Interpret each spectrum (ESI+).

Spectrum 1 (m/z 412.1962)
strong (>30%): 395.1735 377.1599 [C20H25O7+ (loss of H2O + NH3)] 359.1488 [C20H23O6+ (loss of 2 H2O + NH3)] 331.1534
medium (5-30%): 363.1452 [C19H23O7+ (loss of CH7NO)] 349.1651 [C19H25O6+ (loss of CH5NO2)] 345.1339 [C19H21O6+ (loss of CH9NO2)] 317.1391 [C18H21O5+ (loss of C2H9NO3)] 299.1289 [C18H19O4+ (loss of C2H11NO4)] 289.1446 [C17H21O4+ (loss of C3H9NO4)]
Result: Ion C20H30NO8+, likely [M+NH4]+ of C20H26O8; structure open. Elutes at 321 s.

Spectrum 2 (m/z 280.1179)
strong (>30%): 162.0762 [C6H12NO4+ (loss of C8H6O)] 130.0501 [C5H8NO3+ (loss of C9H10O2)] 116.0710 [C5H10NO2+ (loss of C9H8O3)] 91.0549 [C7H7+ (loss of C7H11NO5)] 84.0450 [C4H6NO+ (loss of C10H12O4)]
medium (5-30%): 280.1192 [precursor] 248.0916 [C13H14NO4+ (loss of CH4O)] 234.1126 [C13H16NO3+ (loss of CH2O2)] 144.0656 [C6H10NO3+ (loss of C8H8O2)] 98.0605 [C5H8NO+ (loss of C9H10O4)]
Result: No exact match. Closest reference: N-Phenylacetylglutamic acid, O=C(O)CCC(NC(=O)Cc1ccccc1)C(=O)O ([M+H]+ 266.1023), shifted by +14.0157 (+CH2). Ion C14H18NO5+, neutral C14H17NO5. The link is tentative. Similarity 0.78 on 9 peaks. Elutes at 322 s.

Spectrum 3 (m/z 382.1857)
strong (>30%): 365.1599 [C19H25O7+ (loss of NH3)] 347.1487 [C19H23O6+ (loss of H2O + NH3)] 329.1386 [C19H21O5+ (loss of 2 H2O + NH3)] 319.1547 [C18H23O5+ (loss of CH5NO2)] 301.1440 [C18H21O4+ (loss of CH7NO3)]
medium (5-30%): 382.1877 [precursor] 305.1393 [C17H21O5+ (loss of C2H7NO2)] 287.1296 283.1333 [C18H19O3+ (loss of CH9NO4)] 241.1227 [C16H17O2+ (loss of C3H11NO5)]
Result: Ion C19H28NO7+, likely [M+NH4]+ of C19H24O7; structure open. Elutes at 334 s.

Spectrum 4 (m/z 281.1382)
strong (>30%): 281.1384 [precursor] 263.1275 [C15H19O4+ (loss of H2O)] 197.0810 [C10H13O4+ (loss of C5H8O)] 179.0704 [C10H11O3+ (loss of C5H10O2)]
medium (5-30%): 245.1164 235.1328 [C14H19O3+ (loss of CH2O2)] 217.1225 [C14H17O2+ (loss of CH2O2 + H2O)] 207.0653 [C11H11O4+ (loss of C4H10O)] 153.0910 [C9H13O2+ (loss of C6H8O3)] 151.0755 [C9H11O2+ (loss of C6H10O3)]
Result: Ion C15H21O5+, likely [M+H]+ of C15H20O5; structure open. Elutes at 334 s.

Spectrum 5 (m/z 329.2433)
strong (>30%): 114.0917 [C6H12NO+]
medium (5-30%): 329.2425 [precursor] 245.1862 [C12H25N2O3+ (loss of C5H8O)] 228.1594 [C12H22NO3+ (loss of C5H11NO)] 132.1021 [C6H14NO2+ (loss of C11H19NO2)]
weak (<5%): 312.1513 294.1415 227.1756 [C12H23N2O2+ (loss of C5H10O2)] 197.1656 191.0702
Result: Ion C17H33N2O4+, likely [M+H]+ of C17H32N2O4; structure open. Likely class: Fatty Acyls. Elutes at 336 s.
Candidates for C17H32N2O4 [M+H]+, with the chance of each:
  CCCCC(=O)NCCCCCC(=O)NCCCCCC(=O)O (in silico), p=0.10
  CC(C)CC(=O)NCCCCCC(=O)NCCCCCC(=O)O (in silico), p=0.05
  not listed, p=0.85

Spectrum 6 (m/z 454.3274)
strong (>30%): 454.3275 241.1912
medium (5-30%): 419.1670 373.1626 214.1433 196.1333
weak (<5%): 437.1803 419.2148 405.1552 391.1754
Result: No confident match or formula. Elutes at 337 s.

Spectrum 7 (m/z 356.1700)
strong (>30%): 339.1441 [C17H23O7+ (loss of NH3)] 324.1440 [C16H22NO6+ (loss of CH4O)] 321.1704 321.1335 [C17H21O6+ (loss of H2O + NH3)] 307.1165 293.1390 [C16H21O5+ (loss of CH5NO2)] 275.1281 [C16H19O4+ (loss of CH7NO3)] 264.1233 [C14H18NO4+ (loss of C3H8O3)] 261.1127 [C15H17O4+ (loss of C2H9NO3)] 236.1276
Result: Ion formula C17H26NO7+; adduct and structure open. Elutes at 338 s.

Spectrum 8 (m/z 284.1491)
strong (>30%): 284.1493 [precursor] 266.1388 [C14H20NO4+ (loss of H2O)] 208.1334 [C12H18NO2+ (loss of C2H4O3)] 85.0654 [C5H9O+ (loss of C9H13NO4)]
medium (5-30%): 252.1236 [C13H18NO4+ (loss of CH4O)] 238.1442 [C13H20NO3+ (loss of CH2O2)] 234.1120 166.1229 [C10H16NO+ (loss of C4H6O4)] 124.0759 [C7H10NO+ (loss of C7H12O4)] 111.0444 [C6H7O2+ (loss of C8H15NO3)]
Result: Ion formula C14H22NO5+; adduct and structure open. Elutes at 339 s.

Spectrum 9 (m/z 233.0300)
strong (>30%): 233.0301 [precursor] 218.0067 [C8H10O3S2+•]
medium (5-30%): 216.0275 [C9H12O2S2+•] 202.9832 [C7H7O3S2+ (loss of C2H6)] 201.0040 [C8H9O2S2+ (loss of CH4O)] 199.9960 [C8H8O2S2+•] 170.0396 [C8H10O2S+•] 155.0159 [C7H7O2S+ (loss of C2H6OS)]
weak (<5%): 185.0266 [C8H9O3S+ (loss of CH4S)] 167.0159 [C8H7O2S+ (loss of CH6OS)]
Result: Ion C9H13O3S2+, likely [M+H]+ of C9H12O3S2; structure open. Elutes at 339 s.

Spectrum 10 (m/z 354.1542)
strong (>30%): 319.1535 280.1180 [C14H18NO5+ (loss of C3H6O2)] 248.0917 [C13H14NO4+ (loss of C4H10O3)] 220.0969 [C12H14NO3+ (loss of C5H10O4)]
medium (5-30%): 354.1556 [precursor] 337.1652 337.1271 322.1290 [C16H20NO6+ (loss of CH4O)] 301.1438 273.1492
Result: Ion formula C17H24NO7+; adduct and structure open. Elutes at 340 s.

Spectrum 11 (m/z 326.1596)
strong (>30%): 309.1341 [C16H21O6+ (loss of NH3)] 294.1328 291.1229 [C16H19O5+ (loss of H2O + NH3)] 277.1076 [C15H17O5+ (loss of CH7NO)] 263.1280 [C15H19O4+ (loss of CH5NO2)] 165.0182 [C8H5O4+ (loss of C8H19NO2)]
medium (5-30%): 326.1631 [precursor] 276.1227 249.1115 245.1163
Result: Ion C16H24NO6+, likely [M+NH4]+ of C16H20O6; structure open. Elutes at 345 s.

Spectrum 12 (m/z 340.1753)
strong (>30%): 323.1494 [C17H23O6+ (loss of NH3)] 305.1392 [C17H21O5+ (loss of H2O + NH3)] 287.1282 [C17H19O4+ (loss of 2 H2O + NH3)] 277.1437 [C16H21O4+ (loss of CH5NO2)] 259.1331 [C16H19O3+ (loss of CH7NO3)]
medium (5-30%): 340.1792 [precursor] 245.1178 [C15H17O3+ (loss of C2H9NO3)] 231.1387 [C15H19O2+ (loss of C2H7NO4)] 141.0911 [C8H13O2+ (loss of C9H13NO4)] 131.0706 [C6H11O3+]
Result: Ion formula C17H26NO6+; adduct and structure open. Elutes at 345 s.

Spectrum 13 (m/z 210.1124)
strong (>30%): 210.1121 [precursor] 192.1018 [C11H14NO2+ (loss of H2O)] 164.1071 [C10H14NO+ (loss of CH2O2)]
medium (5-30%): 147.0806 [C10H11O+ (loss of CH5NO2)] 119.0857 [C9H11+ (loss of C2H5NO3)]
weak (<5%): 146.0961 146.0299 86.9645 86.9563
Result: Ion C11H16NO3+, likely [M+H]+ of C11H15NO3; structure open. Elutes at 345 s.

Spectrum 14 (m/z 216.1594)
strong (>30%): 198.1490 [C11H20NO2+ (loss of H2O)]
medium (5-30%): 180.1383 [C11H18NO+ (loss of 2 H2O)] 170.1541 [C10H20NO+ (loss of CH2O2)] 153.1274 [C10H17O+ (loss of CH5NO2)] 152.1434 [C10H18N+ (loss of CH2O2 + H2O)] 135.1170 [C10H15+ (loss of CH7NO3)] 107.0860 [C8H11+ (loss of C3H11NO3)] 97.0653 [C6H9O+ (loss of C5H13NO2)]
weak (<5%): 163.1119 [C11H15O+ (loss of 2 H2O + NH3)] 93.0704 [C7H9+ (loss of C4H13NO3)]
Result: Ion C11H22NO3+, likely [M+H]+ of C11H21NO3; structure open. Elutes at 348 s.
Candidates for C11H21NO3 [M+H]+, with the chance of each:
  11-amino-11-oxoundecanoic acid, NC(=O)CCCCCCCCCC(=O)O (in silico), p=0.19
  11-amino-2-oxoundecanoic acid, NCCCCCCCCCC(=O)C(=O)O, p=0.03
  not listed, p=0.78

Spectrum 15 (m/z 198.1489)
strong (>30%): 198.1492 [precursor] 153.1275 [C10H17O+ (loss of CH3NO)] 152.1435 [C10H18N+ (loss of CH2O2)] 135.1169 [C10H15+ (loss of CH5NO2)] 91.0548 [C7H7+ (loss of C4H13NO2)]
medium (5-30%): 170.1541 [C10H20NO+ (loss of CO)] 107.0859 [C8H11+ (loss of C3H9NO2)] 100.0763 [C5H10NO+ (loss of C6H10O)] 97.0655 [C6H9O+ (loss of C5H11NO)] 93.0705 [C7H9+ (loss of C4H11NO2)]
Result: Ion formula C11H20NO2+; adduct and structure open. Elutes at 349 s.

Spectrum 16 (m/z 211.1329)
strong (>30%): 211.1329 [precursor] 183.1381 [C11H19O2+ (loss of CO)] 165.1274 [C11H17O+ (loss of CH2O2)] 147.1169 [C11H15+ (loss of CH2O2 + H2O)] 111.0808 [C7H11O+ (loss of C5H8O2)]
medium (5-30%): 151.1121 [C10H15O+ (loss of C2H4O2)] 107.0859 [C8H11+ (loss of C4H8O3)] 105.0704 [C8H9+ (loss of C4H10O3)] 95.0860 [C7H11+ (loss of C5H8O3)] 81.0705 [C6H9+ (loss of C6H10O3)]
Result: Ion formula C12H19O3+; adduct and structure open. Elutes at 350 s.

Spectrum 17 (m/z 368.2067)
strong (>30%): 351.1438 333.1702 [C19H25O5+ (loss of H2O + NH3)] 315.1586 287.1646 [C18H23O3+ (loss of CH7NO3)] 271.1693 [C18H23O2+ (loss of CH7NO4)] 259.1331 [C16H19O3+ (loss of C3H11NO3)] 241.1587 [C17H21O+ (loss of C2H9NO5)]
medium (5-30%): 333.1331 305.1381 269.1538 [C18H21O2+ (loss of CH9NO4)]
Result: Ion C19H30NO6+, likely [M+NH4]+ of C19H26O6; structure open. Elutes at 350 s.

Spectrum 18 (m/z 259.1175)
strong (>30%): 241.1066 223.0966 [C12H15O4+ (loss of 2 H2O)] 205.0862 [C12H13O3+ (loss of 3 H2O)] 173.0598 [C11H9O2+ (loss of CH10O4)] 163.0755 [C10H11O2+ (loss of C2H8O4)] 155.0704 [C8H11O3+ (loss of C4H8O3)] 135.0806 [C9H11O+ (loss of C3H8O5)] 121.0650 [C8H9O+ (loss of C4H10O5)] 107.0860 [C8H11+ (loss of C4H8O6)] 95.0861 [C7H11+ (loss of C5H8O6)]
Result: Ion formula C12H19O6+; adduct and structure open. Elutes at 351 s.

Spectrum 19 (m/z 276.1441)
strong (>30%): 241.1072 [C12H17O5+ (loss of H2O + NH3)] 223.0968 [C12H15O4+ (loss of 2 H2O + NH3)] 181.0864 [C10H13O3+ (loss of C2H9NO3)] 163.0756 [C10H11O2+ (loss of C2H11NO4)] 155.0705 [C8H11O3+ (loss of C4H11NO3)] 95.0861 [C7H11+ (loss of C5H11NO6)]
medium (5-30%): 205.0863 [C12H13O3+ (loss of H9NO3)] 177.0914 [C11H13O2+ (loss of CH9NO4)] 135.0806 [C9H11O+ (loss of C3H11NO5)] 121.0651 [C8H9O+ (loss of C4H13NO5)]
Result: Ion formula C12H22NO6+; adduct and structure open. Elutes at 353 s.

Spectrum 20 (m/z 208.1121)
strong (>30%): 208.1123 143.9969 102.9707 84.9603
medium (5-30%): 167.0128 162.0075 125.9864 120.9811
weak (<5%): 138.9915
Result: Unknown. Elutes at 355 s.

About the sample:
Source given for the study: environmental samples
MS platform: Q Exactive
Preparation in this study: Solid-phase extraction (PPL) of seawater DOM; 2D-LC with first-dimension fractionation, then reversed-phase LC-MS/MS on Q Exactive, acidic and basic conditions.
Setting: surface seawater, pier
Method: acidic mobile phase
Material: seawater dissolved organic matter
Study: 2D-DOM I
Tags: DOM, Metabolomics, Non-targted Metabolomics
Repository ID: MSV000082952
